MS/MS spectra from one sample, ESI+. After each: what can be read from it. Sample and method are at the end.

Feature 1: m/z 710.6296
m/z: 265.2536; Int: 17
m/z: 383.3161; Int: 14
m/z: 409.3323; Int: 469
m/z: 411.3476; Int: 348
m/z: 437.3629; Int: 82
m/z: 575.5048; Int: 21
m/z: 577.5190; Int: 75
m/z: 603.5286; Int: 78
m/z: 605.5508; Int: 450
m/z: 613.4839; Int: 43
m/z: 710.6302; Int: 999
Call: [M+NH4]+ of TG 40:1, C43H80O6 (rule-based lipid annotation). tR 9.2 min.
Peak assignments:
  409.3323: C25H45O4+
  411.3476: C25H47O4+
  437.3629: C27H49O4+
  577.5190: C37H69O4+
  605.5508: C39H73O4+
  710.6302: precursor

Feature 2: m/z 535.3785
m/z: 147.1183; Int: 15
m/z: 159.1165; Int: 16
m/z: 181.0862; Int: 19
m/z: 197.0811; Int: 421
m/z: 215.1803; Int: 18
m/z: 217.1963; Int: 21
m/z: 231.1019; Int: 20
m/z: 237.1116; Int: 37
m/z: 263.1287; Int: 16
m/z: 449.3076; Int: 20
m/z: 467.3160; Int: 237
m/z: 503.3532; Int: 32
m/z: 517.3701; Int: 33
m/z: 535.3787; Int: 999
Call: Formula only (level 4): ion C35H51O4+; adduct uncertain. tR 9.4 min.
Peak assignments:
  181.0862: C10H13O3+
  197.0811: C10H13O4+
  215.1803: C16H23+
  217.1963: C16H25+
  231.1019: C14H15O3+
  237.1116: C13H17O4+
  449.3076: C30H41O3+ (C5H10O lost)
  467.3160: C30H43O4+ (C5H8 lost)
  503.3532: C34H47O3+ (CH4O lost)
  517.3701: C35H49O3+ (H2O lost)
  535.3787: precursor

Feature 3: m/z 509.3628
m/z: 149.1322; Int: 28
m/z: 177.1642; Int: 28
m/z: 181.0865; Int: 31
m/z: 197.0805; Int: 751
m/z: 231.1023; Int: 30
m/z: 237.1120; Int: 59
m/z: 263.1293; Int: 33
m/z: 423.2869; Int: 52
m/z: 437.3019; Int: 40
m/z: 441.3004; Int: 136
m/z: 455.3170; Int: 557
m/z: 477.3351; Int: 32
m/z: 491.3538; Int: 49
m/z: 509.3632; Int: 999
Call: Precursor ion composition C33H49O4+; no structure assigned. tR 9.4 min.
Peak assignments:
  181.0865: C10H13O3+
  197.0805: C10H13O4+
  231.1023: C14H15O3+
  237.1120: C13H17O4+
  263.1293: C15H19O4+
  441.3004: C28H41O4+ (C5H8 lost)
  455.3170: C29H43O4+ (C4H6 lost)
  477.3351: C32H45O3+ (CH4O lost)
  491.3538: C33H47O3+ (H2O lost)
  509.3632: precursor

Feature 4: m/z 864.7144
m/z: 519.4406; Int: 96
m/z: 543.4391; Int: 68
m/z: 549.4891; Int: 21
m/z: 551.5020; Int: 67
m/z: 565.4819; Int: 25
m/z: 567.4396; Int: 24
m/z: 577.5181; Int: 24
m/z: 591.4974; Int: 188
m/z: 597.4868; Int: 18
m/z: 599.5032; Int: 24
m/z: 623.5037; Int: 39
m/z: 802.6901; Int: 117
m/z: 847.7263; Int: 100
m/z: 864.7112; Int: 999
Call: Ion C55H94NO6+, likely [M+NH4]+ of C55H90O6; structure open. Likely class: Glycerolipids. Estimated probability 0.93. tR 9.5 min.
Peak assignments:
  519.4406: C33H59O4+
  543.4391: C35H59O4+
  549.4891: C35H65O4+
  551.5020: C35H67O4+
  565.4819: C35H65O5+
  567.4396: C37H59O4+
  577.5181: C37H69O4+
  591.4974: C37H67O5+
  597.4868: C39H65O4+
  599.5032: C39H67O4+
  623.5037: C41H67O4+
  864.7112: precursor

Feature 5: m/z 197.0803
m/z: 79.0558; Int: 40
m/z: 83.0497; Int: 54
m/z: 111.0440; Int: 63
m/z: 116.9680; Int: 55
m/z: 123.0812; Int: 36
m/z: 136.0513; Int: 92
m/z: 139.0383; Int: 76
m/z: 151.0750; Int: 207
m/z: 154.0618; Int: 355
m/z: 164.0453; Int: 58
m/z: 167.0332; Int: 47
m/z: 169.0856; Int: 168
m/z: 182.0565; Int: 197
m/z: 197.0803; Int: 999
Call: Ion C10H13O4+, likely [M+H]+ of C10H12O4; structure open. Estimated probability 0.95. tR 9.4 min.
Structure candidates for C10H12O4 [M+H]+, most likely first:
  2,6-dimethoxy-3,5-dimethylcyclohexa-2,5-diene-1,4-dione, COC1=C(C)C(=O)C(C)=C(OC)C1=O: 0.07
  Aurantiogliocladin, COC1=C(OC)C(=O)C(C)=C(C)C1=O: 0.05
  4,5-dimethoxy-3,6-dimethylcyclohexa-3,5-diene-1,2-dione, COC1=C(C)C(=O)C(=O)C(C)=C1OC: 0.04
  none of these: 0.84
Peak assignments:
  83.0497: C5H7O+
  111.0440: C6H7O2+ (C4H6O2 lost)
  123.0812: C8H11O+ (C2H2O3 lost)
  136.0513: C8H8O2+•
  139.0383: C7H7O3+ (C3H6O lost)
  151.0750: C9H11O2+ (CH2O2 lost)
  154.0618: C8H10O3+•
  167.0332: C8H7O4+ (C2H6 lost)
  169.0856: C9H13O3+ (CO lost)
  197.0803: precursor

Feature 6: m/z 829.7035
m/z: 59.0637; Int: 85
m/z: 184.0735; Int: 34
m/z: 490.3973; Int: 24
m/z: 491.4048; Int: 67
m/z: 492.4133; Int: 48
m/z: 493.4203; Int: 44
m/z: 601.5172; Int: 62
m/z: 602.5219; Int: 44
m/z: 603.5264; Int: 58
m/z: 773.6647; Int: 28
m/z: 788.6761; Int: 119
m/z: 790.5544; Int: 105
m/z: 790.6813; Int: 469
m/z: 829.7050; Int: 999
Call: Ion formula C51H93N2O6+; adduct and structure open. This ion alone may not settle the call. Estimated probability 0.94. tR 9.4 min.
Peak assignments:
  491.4048: C26H55N2O6+
  493.4203: C26H57N2O6+
  773.6647: C49H89O6+ (C2H4N2 lost)
  788.6761: C49H90NO6+ (C2H3N lost)
  790.6813: C48H90N2O6+•
  829.7050: precursor

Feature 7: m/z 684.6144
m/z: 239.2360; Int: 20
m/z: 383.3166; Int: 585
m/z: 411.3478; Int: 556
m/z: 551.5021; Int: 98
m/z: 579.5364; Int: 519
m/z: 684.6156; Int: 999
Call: triacylglycerol; TG 38:0; C41H78O6; [M+NH4]+. tR 9.1 min.
Peak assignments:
  383.3166: C23H43O4+
  411.3478: C25H47O4+
  551.5021: C35H67O4+
  579.5364: C37H71O4+
  684.6156: precursor

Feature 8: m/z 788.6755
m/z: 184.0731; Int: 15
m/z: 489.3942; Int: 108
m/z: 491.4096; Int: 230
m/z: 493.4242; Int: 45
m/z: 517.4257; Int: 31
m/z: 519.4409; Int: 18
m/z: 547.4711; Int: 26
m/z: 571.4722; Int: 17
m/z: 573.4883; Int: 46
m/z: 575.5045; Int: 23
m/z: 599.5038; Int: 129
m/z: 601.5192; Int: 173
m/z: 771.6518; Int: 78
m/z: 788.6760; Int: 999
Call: [M+NH4]+ of TG 46:4, C49H86O6 (rule-based lipid annotation). tR 9.4 min.
Peak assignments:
  489.3942: C31H53O4+
  491.4096: C31H55O4+
  493.4242: C31H57O4+
  517.4257: C33H57O4+
  519.4409: C33H59O4+
  547.4711: C35H63O4+
  571.4722: C37H63O4+
  573.4883: C37H65O4+
  575.5045: C37H67O4+
  599.5038: C39H67O4+
  601.5192: C39H69O4+
  771.6518: C49H87O6+ (NH3 lost)
  788.6760: precursor

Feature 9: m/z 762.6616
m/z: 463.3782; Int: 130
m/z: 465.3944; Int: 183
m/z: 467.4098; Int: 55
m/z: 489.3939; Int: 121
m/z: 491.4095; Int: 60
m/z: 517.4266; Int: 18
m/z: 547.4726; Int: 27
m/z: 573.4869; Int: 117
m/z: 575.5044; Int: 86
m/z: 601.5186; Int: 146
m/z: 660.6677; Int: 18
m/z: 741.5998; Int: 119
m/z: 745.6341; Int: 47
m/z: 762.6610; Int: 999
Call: Lipid: TG 44:3 (C47H84O6, [M+NH4]+). tR 9.3 min.
Peak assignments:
  463.3782: C29H51O4+
  465.3944: C29H53O4+
  467.4098: C29H55O4+
  489.3939: C31H53O4+
  491.4095: C31H55O4+
  517.4266: C33H57O4+
  547.4726: C35H63O4+
  573.4869: C37H65O4+
  575.5044: C37H67O4+
  601.5186: C39H69O4+
  660.6677: C44H86NO2+
  745.6341: C47H85O6+ (NH3 lost)
  762.6610: precursor

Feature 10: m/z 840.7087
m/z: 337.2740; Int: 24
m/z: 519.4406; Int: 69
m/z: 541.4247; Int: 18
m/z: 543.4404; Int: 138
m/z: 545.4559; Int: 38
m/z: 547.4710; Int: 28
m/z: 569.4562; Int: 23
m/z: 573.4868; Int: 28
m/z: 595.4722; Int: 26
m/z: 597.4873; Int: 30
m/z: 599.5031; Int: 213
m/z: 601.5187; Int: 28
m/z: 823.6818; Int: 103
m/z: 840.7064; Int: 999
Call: [M+NH4]+ of TG 50:6, C53H90O6 (rule-based lipid annotation). tR 9.5 min.
Peak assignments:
  337.2740: C21H37O3+
  519.4406: C33H59O4+
  541.4247: C35H57O4+
  543.4404: C35H59O4+
  545.4559: C35H61O4+
  547.4710: C35H63O4+
  569.4562: C37H61O4+
  573.4868: C37H65O4+
  595.4722: C39H63O4+
  597.4873: C39H65O4+
  599.5031: C39H67O4+
  601.5187: C39H69O4+
  823.6818: C53H91O6+ (NH3 lost)
  840.7064: precursor

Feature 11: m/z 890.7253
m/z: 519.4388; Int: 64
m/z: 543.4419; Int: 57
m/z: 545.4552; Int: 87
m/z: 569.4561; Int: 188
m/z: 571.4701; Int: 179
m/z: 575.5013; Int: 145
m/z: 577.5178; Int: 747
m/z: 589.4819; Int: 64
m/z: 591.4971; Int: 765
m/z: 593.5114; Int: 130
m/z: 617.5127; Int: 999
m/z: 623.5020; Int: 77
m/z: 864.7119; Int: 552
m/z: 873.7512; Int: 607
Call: Ion formula C57H96NO6+; adduct and structure open. Estimated probability 0.96. tR 9.5 min.
Peak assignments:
  519.4388: C33H59O4+
  543.4419: C35H59O4+
  545.4552: C35H61O4+
  569.4561: C37H61O4+
  571.4701: C37H63O4+
  575.5013: C37H67O4+
  577.5178: C37H69O4+
  589.4819: C37H65O5+
  591.4971: C37H67O5+
  593.5114: C37H69O5+
  617.5127: C39H69O5+
  623.5020: C41H67O4+
  864.7119: C55H94NO6+ (C2H2 lost)

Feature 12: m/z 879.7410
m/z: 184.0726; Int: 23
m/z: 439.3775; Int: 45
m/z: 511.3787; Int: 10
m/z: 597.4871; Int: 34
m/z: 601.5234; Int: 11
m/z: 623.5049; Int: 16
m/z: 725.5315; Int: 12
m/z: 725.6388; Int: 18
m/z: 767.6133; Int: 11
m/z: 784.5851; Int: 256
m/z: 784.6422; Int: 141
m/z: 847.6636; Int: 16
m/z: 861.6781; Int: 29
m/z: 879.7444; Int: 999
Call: Not annotated. tR 9.1 min.

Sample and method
Source: Rattus norvegicus
Preparation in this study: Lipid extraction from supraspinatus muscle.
Health: rotator cuff tear
Time: 30 days after surgery
Setting: right shoulder
Material: supraspinatus muscle
Data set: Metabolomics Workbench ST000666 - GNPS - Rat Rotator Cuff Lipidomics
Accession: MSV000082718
